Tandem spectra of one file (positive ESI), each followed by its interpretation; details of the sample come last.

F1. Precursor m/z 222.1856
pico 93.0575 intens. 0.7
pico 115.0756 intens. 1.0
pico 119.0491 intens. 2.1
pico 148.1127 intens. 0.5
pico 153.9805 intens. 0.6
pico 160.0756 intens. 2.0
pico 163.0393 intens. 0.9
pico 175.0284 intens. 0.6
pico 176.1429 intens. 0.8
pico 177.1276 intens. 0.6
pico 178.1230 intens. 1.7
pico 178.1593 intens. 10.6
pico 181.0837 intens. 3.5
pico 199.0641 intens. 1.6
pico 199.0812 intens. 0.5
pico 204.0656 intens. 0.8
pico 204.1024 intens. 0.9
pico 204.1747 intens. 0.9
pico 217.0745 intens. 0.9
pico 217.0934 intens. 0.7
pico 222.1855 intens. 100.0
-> The ion is C14H24NO+. Confidence 0.98. Retention 7.4 min.
Peak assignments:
  m/z 222.1855 C14H24NO+ precursor
  m/z 204.1747 C14H22N+ (H2O lost)
  m/z 178.1593 C12H20N+ (C2H4O lost)
  m/z 178.1230 C11H16NO+ (C3H8 lost)
  m/z 177.1276 C12H17O+ (C2H7N lost)
  m/z 176.1429 C12H18N+ (C2H6O lost)
  m/z 148.1127 C10H14N+ (C4H10O lost)
  m/z 119.0491 C8H7O+

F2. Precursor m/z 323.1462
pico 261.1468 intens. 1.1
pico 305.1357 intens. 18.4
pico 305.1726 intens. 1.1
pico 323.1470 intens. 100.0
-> The ion is C15H24NaO6+. Confidence 0.90. Retention 7.4 min.
Peak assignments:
  m/z 323.1470 C15H24NaO6+ precursor
  m/z 305.1357 C15H22NaO5+ (H2O lost)
  m/z 261.1468 C14H22NaO3+ (CH2O3 lost)

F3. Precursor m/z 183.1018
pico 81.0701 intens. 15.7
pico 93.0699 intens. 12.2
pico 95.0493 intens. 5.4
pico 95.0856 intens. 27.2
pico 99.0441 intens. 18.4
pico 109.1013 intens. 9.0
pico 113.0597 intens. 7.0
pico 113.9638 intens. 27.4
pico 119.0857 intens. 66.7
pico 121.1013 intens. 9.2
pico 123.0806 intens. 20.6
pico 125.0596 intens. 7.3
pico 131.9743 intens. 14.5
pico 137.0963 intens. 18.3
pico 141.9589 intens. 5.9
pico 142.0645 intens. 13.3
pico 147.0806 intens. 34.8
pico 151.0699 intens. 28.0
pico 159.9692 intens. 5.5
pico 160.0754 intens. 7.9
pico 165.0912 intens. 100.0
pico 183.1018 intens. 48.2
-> The ion is C10H15O3+. Confidence 0.99. Retention 7.4 min.
Peak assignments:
  m/z 183.1018 C10H15O3+ precursor
  m/z 165.0912 C10H13O2+ (H2O lost)
  m/z 147.0806 C10H11O+ (2 H2O lost)
  m/z 137.0963 C9H13O+ (CH2O2 lost)
  m/z 125.0596 C7H9O2+ (C3H6O lost)
  m/z 123.0806 C8H11O+ (C2H4O2 lost)
  m/z 121.1013 C9H13+ (CH2O3 lost)
  m/z 119.0857 C9H11+ (CH2O2 + H2O lost)
  m/z 113.0597 C6H9O2+ (C4H6O lost)
  m/z 109.1013 C8H13+ (C2H2O3 lost)
  m/z 99.0441 C5H7O2+ (C5H8O lost)
  m/z 95.0856 C7H11+ (C3H4O3 lost)
  m/z 95.0493 C6H7O+ (C4H8O2 lost)
  m/z 93.0699 C7H9+ (C3H6O3 lost)
  m/z 81.0701 C6H9+
